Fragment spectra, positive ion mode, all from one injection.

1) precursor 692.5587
184.073[100] [C5H15NO4P+],
86.097[26] [C5H12N+],
125.000[19] [C2H6O4P+],
185.077[5],
60.081[4] [C3H10N+],
98.985[4],
71.074[3],
551.503[3],
95.086[2],
57.070[2],
71.086[2],
104.107[2],
67.055[2],
692.557[2] [precursor],
87.100[1],
81.070[1],
69.070[1],
690.629[1],
60.045[1]
ID: ether phosphatidylcholine; PC O-30:0; C38H78NO7P; [M+H]+. Elutes at 310 s.

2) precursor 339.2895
339.289[100] [precursor],
69.070[51] [C5H9+],
81.070[49] [C6H9+],
55.055[45] [C4H7+],
95.086[41] [C7H11+],
83.086[38] [C6H11+],
67.055[35] [C5H7+],
57.071[32] [C4H9+],
57.034[29] [C3H5O+],
97.102[24] [C7H13+],
71.086[21] [C5H11+],
121.101[16] [C9H13+],
93.070[15] [C7H9+],
109.101[15] [C8H13+],
79.055[11] [C6H7+],
135.117[11] [C10H15+],
265.252[10] [C18H33O+ loss of C3H6O2],
85.102[9] [C6H13+],
107.086[8] [C8H11+],
91.055[5] [C7H7+],
111.081[4] [C7H11O+],
149.133[4] [C11H17+ loss of C10H22O3],
123.117[4] [C9H15+],
281.248[4] [C18H33O2+ loss of C3H6O],
70.074[3],
111.117[3] [C8H15+],
97.065[3] [C6H9O+],
247.242[3] [C18H31+ loss of C3H8O3],
125.096[2] [C8H13O+],
71.050[2] [C4H7O+],
98.105[2],
337.274[2],
134.078[2],
125.133[2] [C9H17+],
64.896[2],
76.088[2]
ID: Ion formula C21H39O3+; adduct and structure open. Likely class: Glycerolipids. May be an in-source fragment. Confidence 1.00. Elutes at 310 s.

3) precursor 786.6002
184.073[100] [C5H15NO4P+],
86.097[28] [C5H12N+],
125.000[17] [C2H6O4P+],
60.081[5] [C3H10N+],
185.077[4],
98.984[3],
71.074[3],
104.107[2]
ID: phosphatidylcholine; PC 36:2; C44H84NO8P; [M+H]+. Sum composition; the individual chains are not resolved. Elutes at 305 s.

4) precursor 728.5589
339.289[100] [C21H39O3+],
67.055[50] [C5H7+],
81.070[49] [C6H9+],
69.070[44] [C5H9+],
95.086[40] [C7H11+],
55.055[37] [C4H7+],
337.273[36] [C21H37O3+],
57.071[32] [C4H9+],
83.086[26] [C6H11+],
392.292[23] [C20H43NO4P+],
184.073[23] [C5H15NO4P+],
686.438[20],
93.070[20] [C7H9+],
390.276[19] [C20H41NO4P+],
71.086[18] [C5H11+],
79.055[17] [C6H7+],
109.101[17] [C8H13+],
97.101[17] [C7H13+],
86.097[15] [C5H12N+],
57.034[15] [C3H5O+],
340.292[14],
107.086[13] [C8H11+],
338.276[11],
121.101[10] [C9H13+],
85.102[10] [C6H13+],
363.289[9] [C23H39O3+],
91.055[9] [C7H7+],
135.117[9] [C10H15+],
587.536[9],
97.065[8] [C6H9O+],
294.314[7],
365.303[7],
364.291[6],
589.552[6],
586.528[6],
146.982[6]
ID: Ion formula C41H79NO7P+; adduct and structure open. Likely class: Glycerophospholipids. Confidence 0.91. Elutes at 303 s.

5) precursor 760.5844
184.073[100] [C5H15NO4P+],
86.097[28] [C5H12N+],
125.000[19] [C2H6O4P+],
60.081[6] [C3H10N+],
185.077[6],
98.984[3],
71.073[3],
104.107[2],
87.100[1]
ID: Level 3: PC 34:1 | C42H82NO8P | [M+H]+. Only the total of carbons and double bonds is known. Elutes at 310 s.

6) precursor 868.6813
184.073[100] [C5H15NO4P+],
86.097[31] [C5H12N+],
868.683[23] [precursor],
125.000[18] [C2H6O4P+],
185.077[5],
146.982[4],
71.074[4],
98.984[3],
67.055[3],
81.070[3],
95.086[3],
866.661[2],
104.107[2],
79.054[2],
502.335[2],
91.054[2],
69.070[2],
93.070[2],
186.078[2],
71.086[1],
87.100[1],
811.556[1],
573.491[1]
ID: Ion C50H95NO8P+, likely [M+H]+ of C50H94NO8P; structure open. Likely class: Glycerophospholipids. Confidence 0.93. Elutes at 305 s.

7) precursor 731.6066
184.073[100] [C5H15NO4P+],
86.097[28] [C5H12N+],
125.000[21] [C2H6O4P+],
339.289[7] [C21H39O3+],
60.081[6] [C3H10N+],
185.077[4],
69.070[3],
98.984[3],
71.074[3],
57.071[3],
67.055[2],
81.070[2],
104.107[2],
95.086[2],
83.086[2],
55.055[2],
392.292[2],
71.086[2],
340.293[2],
591.573[1],
93.070[1],
97.102[1],
57.034[1],
87.100[1],
79.055[1]
ID: Level 3: SM 36:1;O2 | C41H83N2O6P | [M+H]+. Sum composition; the individual chains are not resolved. Elutes at 309 s.

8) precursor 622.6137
264.268[100] [C18H34N+],
82.066[23] [C5H8N+],
265.272[19],
262.252[14] [C18H32N+],
81.070[12] [C6H9+],
604.604[12] [C40H78NO2+ loss of H2O],
282.279[12] [C18H36NO+],
95.086[11] [C7H11+],
67.055[11] [C5H7+],
263.256[9],
57.071[9] [C4H9+],
69.070[8] [C5H9+],
55.055[8] [C4H7+],
93.070[7] [C7H9+],
79.055[7] [C6H7+],
83.086[7] [C6H11+],
252.268[6] [C17H34N+],
96.081[5] [C6H10N+],
109.101[5] [C8H13+],
71.086[5] [C5H11+],
60.045[5] [C2H6NO+],
56.050[4] [C3H6N+],
605.604[4],
97.102[4],
107.086[4],
91.055[3],
622.616[3] [precursor],
586.587[3],
121.101[3],
283.282[3],
339.288[2],
135.117[2],
337.271[2],
70.066[2],
111.117[2],
340.358[2]
ID: ceramide; Cer 18:1;O2/22:0; C40H79NO3; [M+H]+. Elutes at 310 s.

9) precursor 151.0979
110.071[100] [C5H8N3+ loss of C2H3N],
111.079[87],
151.098[86] [precursor],
56.050[80] [C3H6N+ loss of C4H5N3],
122.097[67],
67.030[65] [C3H3N2+ loss of C4H8N2],
104.053[55],
149.082[54],
133.032[50],
109.076[46] [C6H9N2+ loss of CH2N2],
61.011[40],
83.050[36],
83.061[33] [C4H7N2+ loss of C3H4N2],
68.050[32] [C4H6N+ loss of C3H5N3],
124.087[31] [C6H10N3+ loss of HCN],
122.072[31] [C6H8N3+ loss of CH3N],
69.045[25] [C3H5N2+ loss of C4H6N2],
95.061[22] [C5H7N2+ loss of C2H4N2],
102.055[20],
112.087[20] [C5H10N3+ loss of C2HN],
110.083[17],
110.035[17],
93.070[16],
134.071[16] [C7H8N3+ loss of NH3],
108.056[16] [C5H6N3+ loss of C2H5N],
133.076[16],
81.070[15],
79.055[15],
108.068[15] [C6H8N2+•],
70.066[14] [C4H8N+ loss of C3H3N3],
67.055[14] [C5H7+ loss of C2H4N4],
111.092[14] [C6H11N2+ loss of CN2],
88.005[13],
81.045[12] [C4H5N2+ loss of C3H6N2],
97.076[12] [C5H9N2+ loss of C2H2N2],
93.045[11] [C5H5N2+ loss of C2H6N2]
ID: Ion formula C7H11N4+; adduct and structure open. Confidence 0.97. Elutes at 306 s.

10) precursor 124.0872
124.087[100] [precursor],
83.061[13] [C4H7N2+ loss of C2H3N],
82.053[6],
81.045[5] [C4H5N2+ loss of C2H5N],
80.050[5] [C5H6N+ loss of CH4N2],
107.061[4] [C6H7N2+ loss of NH3],
122.071[4],
96.045[2],
56.050[2] [C3H6N+ loss of C3H4N2],
84.045[2],
82.066[2] [C5H8N+ loss of CH2N2],
84.056[1] [C3H6N3+ loss of C3H4],
67.055[1] [C5H7+ loss of CH3N3]
ID: Ion formula C6H10N3+; adduct and structure open. Confidence 1.00. Elutes at 309 s.

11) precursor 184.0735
184.073[100] [precursor],
86.097[63] [C5H12N+ loss of H3PO4],
125.000[56] [C2H6O4P+ loss of C3H9N],
101.035[15],
121.966[15],
72.081[12] [C4H10N+ loss of CH5O4P],
60.081[12] [C3H10N+ loss of C2H5O4P],
144.982[10],
116.972[10],
98.984[10] [H4O4P+ loss of C5H11N],
162.993[9],
62.930[8],
114.956[7],
71.073[5],
117.980[5],
115.964[5],
113.964[5],
70.066[3] [C4H8N+ loss of CH7O4P],
103.956[3],
98.962[3],
139.988[3],
57.071[2],
83.024[2],
97.076[2],
126.055[2],
104.107[2],
118.967[2],
138.102[2],
182.154[2],
99.055[2],
87.100[2],
114.055[2],
95.049[2],
138.055[1],
99.044[1],
140.082[1]
ID: Ion formula C5H15NO4P+; adduct and structure open. May be an in-source fragment. Confidence 1.00. Elutes at 304 s.

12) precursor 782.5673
184.073[100],
86.097[84] [C5H12N+],
146.982[68] [C2H5NaO4P+],
125.000[25],
599.501[21] [C37H68NaO4+ loss of C5H14NO4P],
57.071[18] [C4H9+],
95.086[17] [C7H11+],
81.070[17] [C6H9+],
723.492[16] [C39H73NaO8P+ loss of C3H9N],
67.055[15] [C5H7+],
782.566[12] [precursor],
71.086[12] [C5H11+],
71.074[12],
69.070[11] [C5H9+],
55.055[11] [C4H7+],
83.086[9] [C6H11+],
109.101[7] [C8H13+],
600.502[7],
93.070[7] [C7H9+],
85.102[7] [C6H13+],
79.055[6] [C6H7+],
724.496[6],
97.101[5] [C7H13+],
98.984[5],
91.055[5] [C7H7+],
60.082[4],
87.100[4],
641.584[4],
135.117[3],
577.520[3],
56.050[3],
121.101[3],
57.034[3],
107.086[3],
104.107[2],
361.272[2]
ID: Ion formula C42H82NNaO8P+; adduct and structure open. Likely class: Glycerophospholipids. Confidence 0.95. Elutes at 308 s.

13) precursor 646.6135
264.268[100] [C18H34N+],
262.252[37] [C18H32N+],
82.066[28] [C5H8N+],
282.279[12] [C18H36NO+],
67.055[12] [C5H7+],
265.272[10],
81.070[10] [C6H9+],
93.070[8] [C7H9+],
79.055[7] [C6H7+],
95.086[7] [C7H11+],
252.268[7] [C17H34N+],
56.050[7] [C3H6N+],
628.602[7] [C42H78NO2+ loss of H2O],
55.055[6] [C4H7+],
96.081[6] [C6H10N+],
69.070[5] [C5H9+],
630.619[5],
263.256[5],
83.086[4] [C6H11+],
57.071[4],
280.263[4],
107.086[3],
250.252[3],
71.086[3],
629.611[3],
121.101[3],
109.101[3],
341.304[3],
60.045[3],
91.055[2],
95.073[2],
97.102[2],
610.594[2],
81.058[2],
135.117[2],
612.603[2]
ID: Lipid: Cer 42:3;O2 (C42H79NO3, [M+H]+). Only the total of carbons and double bonds is known. Elutes at 309 s.

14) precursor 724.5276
361.273[100] [C23H37O3+],
67.055[51] [C5H7+],
364.261[40] [C18H39NO4P+],
91.055[40] [C7H7+],
81.070[39] [C6H9+],
79.055[37] [C6H7+],
95.086[35] [C7H11+],
93.070[33] [C7H9+],
69.070[25] [C5H9+],
105.070[23] [C8H9+],
362.276[22],
184.073[20] [C5H15NO4P+],
55.055[19] [C4H7+],
685.434[17],
107.086[17] [C8H11+],
119.086[16] [C9H11+],
266.283[15],
121.101[14] [C9H13+],
203.179[13] [C15H23+],
97.065[12] [C6H9O+],
57.071[12] [C4H9+],
363.287[11],
57.034[11] [C3H5O+],
109.101[11] [C8H13+],
133.101[10] [C10H13+],
83.086[10] [C6H11+],
86.097[10] [C5H12N+],
164.008[9],
131.086[9] [C10H11+],
69.034[8] [C4H5O+],
85.102[8] [C6H13+],
129.055[8] [C6H9O3+],
117.070[8] [C9H9+],
120.966[8],
97.101[7] [C7H13+],
146.982[7]
ID: Ion formula C41H75NO7P+; adduct and structure open. Confidence 1.00. Elutes at 306 s.

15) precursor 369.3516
81.070[100] [C6H9+],
95.086[87] [C7H11+],
369.352[70] [precursor],
147.117[70] [C11H15+],
109.101[69] [C8H13+],
67.055[56] [C5H7+],
105.070[54] [C8H9+],
119.086[51] [C9H11+],
93.070[46] [C7H9+],
161.132[44] [C12H17+],
69.070[41] [C5H9+],
135.117[40] [C10H15+],
107.086[37] [C8H11+],
133.101[32] [C10H13+],
83.086[32] [C6H11+],
79.055[27] [C6H7+],
91.055[25] [C7H7+],
55.055[24] [C4H7+],
123.117[21] [C9H15+],
57.071[21] [C4H9+],
121.101[20] [C9H13+],
71.086[17] [C5H11+],
97.101[16] [C7H13+],
116.053[16],
88.022[15],
311.294[15],
184.073[13],
149.132[13] [C11H17+],
175.148[11] [C13H19+ loss of C14H26],
145.101[7] [C11H13+],
71.075[7],
159.116[6] [C12H15+],
110.105[6],
148.120[5],
327.007[5],
111.117[5] [C8H15+]
ID: Ion formula C27H45+; adduct and structure open. Confidence 1.00. Elutes at 306 s.

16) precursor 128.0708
82.066[100] [C5H8N+ loss of CH2O2],
84.045[56] [C4H6NO+ loss of C2H4O],
128.071[42] [precursor],
111.092[36],
70.066[33] [C4H8N+ loss of C2H2O2],
84.081[32] [C5H10N+ loss of CO2],
59.061[21],
126.066[17],
85.076[16],
87.056[15],
55.055[13] [C4H7+ loss of C2H3NO2],
126.102[11],
56.050[9] [C3H6N+ loss of C3H4O2],
85.040[9],
87.092[9],
57.045[9],
68.050[8] [C4H6N+ loss of C2H4O2],
100.076[8] [C5H10NO+ loss of CO],
58.066[8] [C3H8N+ loss of C3H2O2],
86.060[8] [C4H8NO+ loss of C2H2O],
72.081[7] [C4H10N+ loss of C2O2],
83.061[7],
83.069[6],
81.045[6],
109.076[6],
60.045[3],
71.049[2],
126.094[2],
69.034[2],
126.056[2],
110.060[2],
67.055[2],
111.055[2],
57.070[2],
55.018[2],
72.045[2]
ID: Ion formula C6H10NO2+; adduct and structure open. Confidence 0.98. Elutes at 307 s.

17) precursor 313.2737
313.273[100] [precursor],
57.071[51] [C4H9+],
71.086[29] [C5H11+],
95.086[20] [C7H11+],
57.034[18] [C3H5O+],
85.102[16] [C6H13+],
81.070[16] [C6H9+],
69.070[11] [C5H9+],
109.101[11] [C8H13+],
83.086[10] [C6H11+],
55.055[8] [C4H7+],
67.055[5] [C5H7+],
91.055[4] [C7H7+],
88.022[4],
257.247[3] [C16H33O2+ loss of C3H4O],
268.096[3],
123.117[3] [C9H15+ loss of C10H22O3],
231.917[3],
97.101[3] [C7H13+],
135.117[3] [C10H15+ loss of C9H22O3],
103.076[2] [C5H11O2+],
107.086[2] [C8H11+],
239.237[2] [C16H31O+ loss of C3H6O2],
111.118[2] [C8H15+],
242.113[2],
149.023[2],
58.074[2],
107.913[2]
ID: Ion formula C19H37O3+; adduct and structure open. Confidence 1.00. Elutes at 307 s.

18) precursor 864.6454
184.073[100] [C5H15NO4P+],
86.097[35] [C5H12N+],
125.000[23] [C2H6O4P+],
60.081[6] [C3H10N+],
185.077[6],
71.074[4],
98.984[4],
104.107[3],
146.982[3],
864.645[2] [precursor],
81.070[2],
87.100[2],
67.055[1],
69.070[1],
95.086[1]
ID: Ion C50H91NO8P+, likely [M+H]+ of C50H90NO8P; structure open. Confidence 1.00. Elutes at 303 s.

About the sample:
Organism: Mus musculus
MS platform: Q Exactive Plus
Preparation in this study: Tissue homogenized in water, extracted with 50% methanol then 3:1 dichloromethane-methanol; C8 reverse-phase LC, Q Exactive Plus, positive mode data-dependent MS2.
Material: large intestine tissue
Time: 10 days of treatment
Treatment: none (uninfected)
Intestine segment position: B
Health: uninfected
Dataset: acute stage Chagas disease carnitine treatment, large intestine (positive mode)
